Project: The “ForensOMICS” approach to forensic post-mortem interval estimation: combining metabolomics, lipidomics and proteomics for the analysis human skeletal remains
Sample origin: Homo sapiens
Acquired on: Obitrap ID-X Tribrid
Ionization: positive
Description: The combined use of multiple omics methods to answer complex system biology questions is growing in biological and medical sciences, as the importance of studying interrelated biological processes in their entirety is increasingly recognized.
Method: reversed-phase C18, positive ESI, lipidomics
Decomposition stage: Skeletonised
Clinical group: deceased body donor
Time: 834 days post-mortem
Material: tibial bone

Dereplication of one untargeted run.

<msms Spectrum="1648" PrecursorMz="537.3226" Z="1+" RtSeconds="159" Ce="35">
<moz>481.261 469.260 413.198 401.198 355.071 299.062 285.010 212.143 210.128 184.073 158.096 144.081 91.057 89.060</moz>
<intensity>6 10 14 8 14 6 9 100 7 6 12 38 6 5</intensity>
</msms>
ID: C34H41N4O2+; most likely C34H40N4O2 as [M+H]+. No structure assigned.
Ranked candidates for C34H40N4O2 [M+H]+: Streptoazine C, CC(C)=CCC12CC3C(=O)N4C(CC5(CC=C(C)C)c6ccccc6N(C)C45)C(=O)N3C1N(C)c1ccccc12: 0.14; C=CC(C)(C)C12CC3C(=O)N4C(CC5(C(C)(C)C=C)c6ccccc6N(C)C45)C(=O)N3C1N(C)c1ccccc12 (in silico): 0.12; something else: 0.74
Annotated peaks: 481.261 = C30H33N4O2+ loss of C4H8; 469.260 = C29H33N4O2+ loss of C5H8; 413.198 = C25H25N4O2+; 401.198 = C24H25N4O2+; 212.143 = C15H18N+; 210.128 = C15H16N+; 158.096 = C11H12N+; 144.081 = C10H10N+

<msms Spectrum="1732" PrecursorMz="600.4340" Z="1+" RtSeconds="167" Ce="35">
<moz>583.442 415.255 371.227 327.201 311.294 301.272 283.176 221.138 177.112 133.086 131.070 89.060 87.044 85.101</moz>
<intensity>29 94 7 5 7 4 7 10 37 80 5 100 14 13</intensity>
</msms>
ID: C29H62NO11+; most likely C29H58O11 as [M+NH4]+. No structure assigned.
Ranked candidates for C29H58O11 [M+NH4]+: CCCCCCCCCCCOCCOCCOCCOCCOCCOCCOCCOCCOCC(=O)O (in silico): 0.15; CCCCCCCCCCC(=O)OCCOCCOCCOCCOCCOCCOCCOCCOCCO (in silico): 0.04; something else: 0.81
Annotated peaks: 415.255 = C18H39O10+; 371.227 = C16H35O9+; 327.201 = C14H31O8+; 311.294 = C20H39O2+; 283.176 = C12H27O7+; 221.138 = C10H21O5+; 177.112 = C8H17O4+; 131.070 = C6H11O3+; 89.060 = C4H9O2+; 87.044 = C4H7O2+; 85.101 = C6H13+

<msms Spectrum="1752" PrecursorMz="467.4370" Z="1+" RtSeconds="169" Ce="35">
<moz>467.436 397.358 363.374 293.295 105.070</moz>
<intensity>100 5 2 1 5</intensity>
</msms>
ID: C32H55N2+; most likely C32H55N2 as [M]+. No structure assigned. Class: Azoles.
Ranked candidates for C32H55N2 [M]+: CCCCCCCCCCCCCCCCc1n(CCCCC)cc[n+]1CCc1ccccc1 (in silico): 0.21; something else: 0.79
Annotated peaks: 467.436 = precursor; 397.358 = C27H45N2+ loss of C5H10; 363.374 = C24H47N2+; 293.295 = C19H37N2+; 105.070 = C8H9+

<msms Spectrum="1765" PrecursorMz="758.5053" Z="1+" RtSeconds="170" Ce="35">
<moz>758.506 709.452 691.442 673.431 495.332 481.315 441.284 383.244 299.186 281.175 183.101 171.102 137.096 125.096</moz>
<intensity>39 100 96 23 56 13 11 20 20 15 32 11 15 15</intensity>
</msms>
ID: C40H72NO12+; most likely C40H68O12 as [M+NH4]+. No structure assigned.
Ranked candidates for C40H68O12 [M+NH4]+: COC1CC(CC2CCC(C)C(C(C)C(=O)O)O2)OC2(OC(C)(C3CCC(C)(C4OC(C(O)C(C)CC(C)C(O)C(=O)O)CC4C)O3)CC2C)C1C: 0.20; CCC1(C2OC(C3OC(COC(C)=O)(OC)C(C)CC3C)CC2C)CCC(C2(C)CCC3(CC(O)C(C)C(C(C)C(OC)C(C)C(=O)OC)O3)O2)O1: 0.04; something else: 0.76
Annotated peaks: 758.506 = precursor; 709.452 = C39H65O11+ loss of CH7NO; 691.442 = C39H63O10+ loss of CH9NO2; 673.431 = C39H61O9+ loss of CH11NO3; 495.332 = C28H47O7+; 481.315 = C27H45O7+; 441.284 = C24H41O7+; 383.244 = C21H35O6+; 299.186 = C16H27O5+; 281.175 = C16H25O4+; 183.101 = C10H15O3+; 171.102 = C9H15O3+; 137.096 = C9H13O+; 125.096 = C8H13O+

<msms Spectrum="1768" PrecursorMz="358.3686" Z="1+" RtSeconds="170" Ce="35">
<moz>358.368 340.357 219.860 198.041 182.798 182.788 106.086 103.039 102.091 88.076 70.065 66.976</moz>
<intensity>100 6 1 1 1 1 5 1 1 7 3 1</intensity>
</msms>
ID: Ion formula C22H48NO2+; adduct and structure open.
Annotated peaks: 358.368 = precursor; 340.357 = C22H46NO+ loss of H2O

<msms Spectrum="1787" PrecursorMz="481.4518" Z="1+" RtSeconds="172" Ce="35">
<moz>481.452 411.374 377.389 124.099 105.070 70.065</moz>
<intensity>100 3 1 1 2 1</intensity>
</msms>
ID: Ion formula C33H57N2+; adduct and structure open.
Annotated peaks: 481.452 = precursor; 411.374 = C28H47N2+ loss of C5H10; 377.389 = C25H49N2+; 105.070 = C8H9+; 70.065 = C4H8N+

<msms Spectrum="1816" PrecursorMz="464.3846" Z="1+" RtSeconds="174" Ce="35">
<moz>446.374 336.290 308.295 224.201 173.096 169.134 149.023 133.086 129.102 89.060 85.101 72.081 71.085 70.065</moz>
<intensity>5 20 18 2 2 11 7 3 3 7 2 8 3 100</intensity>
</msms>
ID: Best ion formula, uncertain: C27H50N3O3+.
Annotated peaks: 446.374 = C27H48N3O2+ loss of H2O; 336.290 = C21H38NO2+; 308.295 = C20H38NO+; 169.134 = C9H17N2O+; 149.023 = C8H5O3+; 72.081 = C4H10N+; 70.065 = C4H8N+

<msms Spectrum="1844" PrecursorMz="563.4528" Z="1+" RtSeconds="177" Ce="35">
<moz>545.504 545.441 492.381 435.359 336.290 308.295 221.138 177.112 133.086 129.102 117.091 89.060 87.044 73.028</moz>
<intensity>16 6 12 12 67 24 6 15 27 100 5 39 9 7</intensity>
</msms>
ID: Ion formula C32H59N4O4+; adduct and structure open.
Annotated peaks: 545.441 = C32H57N4O3+ loss of H2O; 492.381 = C28H50N3O4+ loss of C4H9N; 435.359 = C26H47N2O3+; 336.290 = C21H38NO2+; 308.295 = C20H38NO+; 129.102 = C6H13N2O+; 117.091 = C6H13O2+; 87.044 = C4H7O2+; 73.028 = C3H5O2+

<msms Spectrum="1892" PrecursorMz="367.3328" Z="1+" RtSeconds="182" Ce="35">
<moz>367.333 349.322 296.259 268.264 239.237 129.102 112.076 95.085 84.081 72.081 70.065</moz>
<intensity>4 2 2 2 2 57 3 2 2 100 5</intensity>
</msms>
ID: C22H43N2O2+; most likely C22H42N2O2 as [M+H]+. No structure assigned.
Ranked candidates for C22H42N2O2 [M+H]+: CCCCCCCCCCCCCCCC(=O)NCC(=O)N1CCCC1 (in silico): 0.14; something else: 0.86
Annotated peaks: 367.333 = precursor; 129.102 = C6H13N2O+; 72.081 = C4H10N+; 70.065 = C4H8N+

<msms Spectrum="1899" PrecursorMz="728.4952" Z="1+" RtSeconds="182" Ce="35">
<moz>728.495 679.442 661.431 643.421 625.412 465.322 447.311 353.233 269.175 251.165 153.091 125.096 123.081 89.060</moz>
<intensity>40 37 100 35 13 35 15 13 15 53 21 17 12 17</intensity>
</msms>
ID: C39H70NO11+; most likely C39H66O11 as [M+NH4]+. No structure assigned.
Annotated peaks: 728.495 = precursor; 679.442 = C38H63O10+ loss of CH7NO; 661.431 = C38H61O9+ loss of CH9NO2; 643.421 = C38H59O8+ loss of CH11NO3; 625.412 = C38H57O7+; 465.322 = C27H45O6+; 447.311 = C27H43O5+; 269.175 = C15H25O4+; 251.165 = C15H23O3+; 153.091 = C9H13O2+; 125.096 = C8H13O+; 123.081 = C8H11O+

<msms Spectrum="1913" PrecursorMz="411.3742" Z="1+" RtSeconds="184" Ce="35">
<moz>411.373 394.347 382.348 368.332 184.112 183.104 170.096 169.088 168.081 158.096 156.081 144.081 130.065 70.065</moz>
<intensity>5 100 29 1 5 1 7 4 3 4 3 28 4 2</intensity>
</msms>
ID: C28H47N2+; most likely C28H46N2 as [M+H]+. No structure assigned. Class: Indoles and derivatives.
Ranked candidates for C28H46N2 [M+H]+: 1-heptadecyl-2,3,4,9-tetrahydro-1H-pyrido[3,4-b]indole, CCCCCCCCCCCCCCCCCC1NCCc2c1[nH]c1ccccc21: 0.45; CCCCCCCCCCCCCCCCC1(C)NCCc2c1[nH]c1ccccc21 (in silico): 0.03; something else: 0.52
Annotated peaks: 411.373 = precursor; 394.347 = C28H44N+ loss of NH3; 382.348 = C27H44N+ loss of CH3N; 184.112 = C13H14N+; 170.096 = C12H12N+; 144.081 = C10H10N+; 130.065 = C9H8N+

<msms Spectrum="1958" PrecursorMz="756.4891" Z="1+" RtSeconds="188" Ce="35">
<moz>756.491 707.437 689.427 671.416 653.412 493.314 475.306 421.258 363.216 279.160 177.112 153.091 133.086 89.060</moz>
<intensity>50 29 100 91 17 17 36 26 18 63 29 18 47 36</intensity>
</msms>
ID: C40H70NO12+; most likely C40H66O12 as [M+NH4]+. No structure assigned.
Annotated peaks: 756.491 = precursor; 707.437 = C39H63O11+ loss of CH7NO; 689.427 = C39H61O10+ loss of CH9NO2; 671.416 = C39H59O9+ loss of CH11NO3; 653.412 = C35H59NO10+•; 493.314 = C28H45O7+; 475.306 = C28H43O6+; 421.258 = C24H37O6+; 363.216 = C21H31O5+; 279.160 = C16H23O4+; 177.112 = C8H17O4+; 153.091 = C9H13O2+; 89.060 = C4H9O2+

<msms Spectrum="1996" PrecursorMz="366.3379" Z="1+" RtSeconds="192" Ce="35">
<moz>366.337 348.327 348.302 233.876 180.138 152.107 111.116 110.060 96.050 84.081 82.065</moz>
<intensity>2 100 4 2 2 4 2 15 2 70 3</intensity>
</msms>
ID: C23H44NO2+; most likely C23H43NO2 as [M+H]+. No structure assigned.
Annotated peaks: 366.337 = precursor; 348.327 = C23H42NO+ loss of H2O; 110.060 = C6H8NO+; 84.081 = C5H10N+

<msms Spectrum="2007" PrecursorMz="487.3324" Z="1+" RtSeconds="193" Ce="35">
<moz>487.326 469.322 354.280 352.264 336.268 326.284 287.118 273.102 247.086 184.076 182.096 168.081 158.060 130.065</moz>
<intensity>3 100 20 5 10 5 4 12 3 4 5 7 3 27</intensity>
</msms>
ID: Best formula C32H42N2O2 as [M+H]+; not identified further.
Annotated peaks: 469.322 = C32H41N2O+ loss of H2O; 354.280 = C24H36NO+; 352.264 = C24H34NO+; 336.268 = C24H34N+; 326.284 = C23H36N+; 287.118 = C19H15N2O+; 273.102 = C18H13N2O+; 184.076 = C12H10NO+; 182.096 = C13H12N+; 168.081 = C12H10N+; 130.065 = C9H8N+

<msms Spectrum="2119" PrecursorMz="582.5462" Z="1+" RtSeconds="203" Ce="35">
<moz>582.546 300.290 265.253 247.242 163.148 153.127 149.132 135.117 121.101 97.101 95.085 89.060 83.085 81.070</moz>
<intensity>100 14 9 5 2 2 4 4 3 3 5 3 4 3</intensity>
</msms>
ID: Best ion formula, uncertain: C36H72NO4+.
Annotated peaks: 582.546 = precursor; 300.290 = C18H38NO2+; 265.253 = C18H33O+; 247.242 = C18H31+; 163.148 = C12H19+; 153.127 = C10H17O+; 149.132 = C11H17+; 135.117 = C10H15+; 121.101 = C9H13+; 97.101 = C7H13+; 95.085 = C7H11+; 83.085 = C6H11+; 81.070 = C6H9+

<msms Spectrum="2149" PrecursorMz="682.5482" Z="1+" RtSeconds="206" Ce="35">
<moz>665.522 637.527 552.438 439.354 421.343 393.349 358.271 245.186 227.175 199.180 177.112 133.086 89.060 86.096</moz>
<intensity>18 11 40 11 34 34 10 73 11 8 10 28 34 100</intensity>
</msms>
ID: C37H72N5O6+; most likely C37H68N4O6 as [M+NH4]+. No structure assigned.
Annotated peaks: 665.522 = C37H69N4O6+ loss of NH3; 637.527 = C36H69N4O5+ loss of CH3NO; 552.438 = C31H58N3O5+; 439.354 = C25H47N2O4+; 421.343 = C25H45N2O3+; 393.349 = C24H45N2O2+; 245.186 = C12H25N2O3+; 227.175 = C12H23N2O2+; 199.180 = C11H23N2O+; 86.096 = C5H12N+

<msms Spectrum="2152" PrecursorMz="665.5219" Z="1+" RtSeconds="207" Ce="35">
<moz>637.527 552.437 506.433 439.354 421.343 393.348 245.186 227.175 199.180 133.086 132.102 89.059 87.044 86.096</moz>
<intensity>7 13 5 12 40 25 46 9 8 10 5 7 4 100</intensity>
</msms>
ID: C37H69N4O6+; most likely C37H68N4O6 as [M+H]+. No structure assigned.
Annotated peaks: 637.527 = C36H69N4O5+ loss of CO; 552.437 = C31H58N3O5+; 439.354 = C25H47N2O4+; 421.343 = C25H45N2O3+; 393.348 = C24H45N2O2+; 245.186 = C12H25N2O3+; 227.175 = C12H23N2O2+; 199.180 = C11H23N2O+; 132.102 = C6H14NO2+; 86.096 = C5H12N+

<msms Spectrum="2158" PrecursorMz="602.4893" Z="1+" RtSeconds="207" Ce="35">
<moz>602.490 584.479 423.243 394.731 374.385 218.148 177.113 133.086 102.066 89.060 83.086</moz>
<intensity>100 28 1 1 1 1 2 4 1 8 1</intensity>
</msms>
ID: C36H64N3O4+; most likely C36H63N3O4 as [M+H]+. No structure assigned.
Annotated peaks: 602.490 = precursor; 584.479 = C36H62N3O3+ loss of H2O; 83.086 = C6H11+

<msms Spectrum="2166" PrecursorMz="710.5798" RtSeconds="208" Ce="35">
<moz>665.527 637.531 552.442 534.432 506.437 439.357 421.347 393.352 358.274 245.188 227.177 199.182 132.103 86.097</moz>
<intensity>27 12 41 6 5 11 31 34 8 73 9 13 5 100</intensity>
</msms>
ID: Not annotated.

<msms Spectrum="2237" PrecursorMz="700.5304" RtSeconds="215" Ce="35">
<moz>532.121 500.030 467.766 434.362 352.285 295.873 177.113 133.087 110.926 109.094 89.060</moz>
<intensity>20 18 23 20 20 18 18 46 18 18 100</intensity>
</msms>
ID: Not annotated.

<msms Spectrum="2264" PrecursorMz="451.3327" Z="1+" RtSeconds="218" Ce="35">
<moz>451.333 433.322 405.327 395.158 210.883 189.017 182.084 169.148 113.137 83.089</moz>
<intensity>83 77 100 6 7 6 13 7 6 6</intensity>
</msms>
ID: C29H43N2O2+; most likely C29H42N2O2 as [M+H]+. No structure assigned.
Ranked candidates for C29H42N2O2 [M+H]+: O=C(O)CCCCCCCCCCCCCCCCCc1nccc2c1[nH]c1ccccc12 (in silico): 0.13; something else: 0.87
Annotated peaks: 451.333 = precursor; 433.322 = C29H41N2O+ loss of H2O; 405.327 = C28H41N2+ loss of CH2O2; 182.084 = C12H10N2+•

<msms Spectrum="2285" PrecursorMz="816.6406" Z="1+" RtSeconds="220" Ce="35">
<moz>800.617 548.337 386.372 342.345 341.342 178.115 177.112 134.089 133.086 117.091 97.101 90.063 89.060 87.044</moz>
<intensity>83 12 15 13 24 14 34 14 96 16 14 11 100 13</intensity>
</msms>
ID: C42H90NO13+; most likely C42H86O13 as [M+NH4]+. No structure assigned.
Ranked candidates for C42H86O13 [M+NH4]+: CCCCCCCCCCCCCCCCCCOCCOCCOCCOCCOCCOCCOCCOCCOCCOCCOCCOCCO: 0.50; CCCCCCCCC(CCCCCCCC)COCCOCCOCCOCCOCCOCCOCCOCCOCCOCCOCCOCCO: 0.03; something else: 0.47
Annotated peaks: 341.342 = C22H45O2+; 177.112 = C8H17O4+; 117.091 = C6H13O2+; 97.101 = C7H13+; 89.060 = C4H9O2+; 87.044 = C4H7O2+

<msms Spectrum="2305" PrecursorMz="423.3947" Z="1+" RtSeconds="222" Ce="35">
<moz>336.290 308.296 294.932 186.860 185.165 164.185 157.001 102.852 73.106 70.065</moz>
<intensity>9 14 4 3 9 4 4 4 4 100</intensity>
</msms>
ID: The ion is best explained as C26H51N2O2+.
Annotated peaks: 336.290 = C21H38NO2+ loss of C5H13N; 308.296 = C20H38NO+; 185.165 = C10H21N2O+; 70.065 = C4H8N+

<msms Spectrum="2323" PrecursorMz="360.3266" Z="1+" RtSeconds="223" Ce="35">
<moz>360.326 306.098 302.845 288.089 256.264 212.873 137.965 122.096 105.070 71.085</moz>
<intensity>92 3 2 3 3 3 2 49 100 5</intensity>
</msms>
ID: C24H42NO+; most likely C24H41NO as [M+H]+. No structure assigned.
Ranked candidates for C24H41NO [M+H]+: C16 0 N-Acyl 2-phenylethylamine, CCCCCCCCCCCCCCCC(=O)NCCc1ccccc1: 0.30; something else: 0.70
Annotated peaks: 360.326 = precursor; 122.096 = C8H12N+; 105.070 = C8H9+; 71.085 = C5H11+

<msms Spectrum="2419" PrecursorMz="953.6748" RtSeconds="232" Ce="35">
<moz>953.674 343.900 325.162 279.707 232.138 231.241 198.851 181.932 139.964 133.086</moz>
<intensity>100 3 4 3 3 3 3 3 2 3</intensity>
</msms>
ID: Unknown.

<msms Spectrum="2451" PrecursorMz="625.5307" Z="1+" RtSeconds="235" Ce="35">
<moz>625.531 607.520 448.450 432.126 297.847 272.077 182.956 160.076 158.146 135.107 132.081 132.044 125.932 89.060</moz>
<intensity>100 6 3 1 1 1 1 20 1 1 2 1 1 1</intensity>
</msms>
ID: Best formula C40H68N2O3 as [M+H]+; not identified further.
Annotated peaks: 625.531 = precursor; 607.520 = C40H67N2O2+ loss of H2O; 448.450 = C30H58NO+; 160.076 = C10H10NO+; 132.081 = C9H10N+; 132.044 = C8H6NO+

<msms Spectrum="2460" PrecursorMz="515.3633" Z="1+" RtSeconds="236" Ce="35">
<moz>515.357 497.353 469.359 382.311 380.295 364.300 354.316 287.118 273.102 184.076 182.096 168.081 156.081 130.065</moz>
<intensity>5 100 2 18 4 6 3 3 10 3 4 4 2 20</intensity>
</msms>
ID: C34H47N2O2+; most likely C34H46N2O2 as [M+H]+. No structure assigned.
Annotated peaks: 515.357 = precursor; 497.353 = C34H45N2O+ loss of H2O; 382.311 = C26H40NO+; 364.300 = C26H38N+; 273.102 = C18H13N2O+; 130.065 = C9H8N+

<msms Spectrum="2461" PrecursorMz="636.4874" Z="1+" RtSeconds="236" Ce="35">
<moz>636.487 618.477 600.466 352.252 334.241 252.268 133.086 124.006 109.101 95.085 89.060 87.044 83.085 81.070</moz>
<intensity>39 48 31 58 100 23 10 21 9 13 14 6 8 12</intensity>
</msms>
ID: Best ion formula, uncertain: C34H70NO7S+. Another ion of the same compound would help confirm this.
Annotated peaks: 636.487 = precursor; 618.477 = C34H68NO6S+ loss of H2O; 600.466 = C34H66NO5S+ loss of 2 H2O; 352.252 = C17H38NO4S+; 334.241 = C17H36NO3S+; 252.268 = C17H34N+; 124.006 = C2H6NO3S+; 109.101 = C8H13+; 95.085 = C7H11+; 87.044 = C4H7O2+; 83.085 = C6H11+; 81.070 = C6H9+

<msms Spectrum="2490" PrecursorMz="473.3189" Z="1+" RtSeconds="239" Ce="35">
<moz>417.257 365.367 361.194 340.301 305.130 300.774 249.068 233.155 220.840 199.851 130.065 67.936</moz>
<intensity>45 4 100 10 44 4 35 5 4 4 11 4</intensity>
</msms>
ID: C29H46O3P+; most likely C29H45O3P as [M+H]+. No structure assigned.
Ranked candidates for C29H45O3P [M+H]+: CC(C)(C)c1ccc(OP(C)(=O)Oc2ccc(C(C)(C)C)cc2C(C)(C)C)c(C(C)(C)C)c1: 0.25; bis(2,4-ditert-butylphenyl) methyl phosphite, COP(Oc1ccc(C(C)(C)C)cc1C(C)(C)C)Oc1ccc(C(C)(C)C)cc1C(C)(C)C: 0.14; Cc1cc(C(C)(C)C)c(OP(O)Oc2ccc(C(C)(C)C)cc2C(C)(C)C)c(C(C)(C)C)c1: 0.11; something else: 0.50
Annotated peaks: 361.194 = C21H30O3P+; 305.130 = C17H22O3P+; 249.068 = C13H14O3P+

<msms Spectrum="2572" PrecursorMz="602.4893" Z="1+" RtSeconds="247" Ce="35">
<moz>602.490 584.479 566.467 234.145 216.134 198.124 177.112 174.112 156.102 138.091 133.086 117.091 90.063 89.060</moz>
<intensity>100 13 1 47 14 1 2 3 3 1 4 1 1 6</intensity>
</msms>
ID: Formula C36H63N3O4 ([M+H]+), rings plus double bonds: 7. No structure assigned.
Annotated peaks: 602.490 = precursor; 584.479 = C36H62N3O3+ loss of H2O; 234.145 = C9H20N3O4+; 216.134 = C9H18N3O3+; 174.112 = C8H16NO3+; 156.102 = C8H14NO2+

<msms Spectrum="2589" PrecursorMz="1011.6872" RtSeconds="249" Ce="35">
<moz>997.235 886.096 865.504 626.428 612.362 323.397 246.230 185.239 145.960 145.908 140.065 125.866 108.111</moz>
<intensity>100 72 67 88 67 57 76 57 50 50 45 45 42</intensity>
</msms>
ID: No annotation.

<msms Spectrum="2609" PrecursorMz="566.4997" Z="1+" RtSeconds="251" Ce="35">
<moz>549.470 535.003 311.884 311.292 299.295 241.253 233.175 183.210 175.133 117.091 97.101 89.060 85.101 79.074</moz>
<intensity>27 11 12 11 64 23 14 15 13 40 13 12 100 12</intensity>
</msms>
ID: C31H68NO7+; most likely C31H64O7 as [M+NH4]+. No structure assigned.
Ranked candidates for C31H64O7 [M+NH4]+: CCCCCCCCCCCCCOCC(C)OCC(C)OCC(C)OCC(C)OCC(C)OCC(C)O (in silico): 0.18; something else: 0.82
Annotated peaks: 549.470 = C31H65O7+ loss of NH3; 299.295 = C19H39O2+; 241.253 = C16H33O+; 233.175 = C12H25O4+; 183.210 = C13H27+; 175.133 = C9H19O3+; 117.091 = C6H13O2+; 97.101 = C7H13+; 85.101 = C6H13+

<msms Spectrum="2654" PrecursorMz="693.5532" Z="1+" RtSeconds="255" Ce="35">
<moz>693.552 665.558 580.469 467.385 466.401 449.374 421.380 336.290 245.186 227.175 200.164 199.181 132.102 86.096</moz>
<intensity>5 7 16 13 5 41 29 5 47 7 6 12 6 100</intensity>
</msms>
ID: C39H73N4O6+; most likely C39H72N4O6 as [M+H]+. No structure assigned.
Annotated peaks: 693.552 = precursor; 665.558 = C38H73N4O5+ loss of CO; 580.469 = C33H62N3O5+; 467.385 = C27H51N2O4+; 466.401 = C27H52N3O3+; 449.374 = C27H49N2O3+; 421.380 = C26H49N2O2+; 336.290 = C21H38NO2+; 245.186 = C12H25N2O3+; 227.175 = C12H23N2O2+; 200.164 = C11H22NO2+; 199.181 = C11H23N2O+; 132.102 = C6H14NO2+; 86.096 = C5H12N+
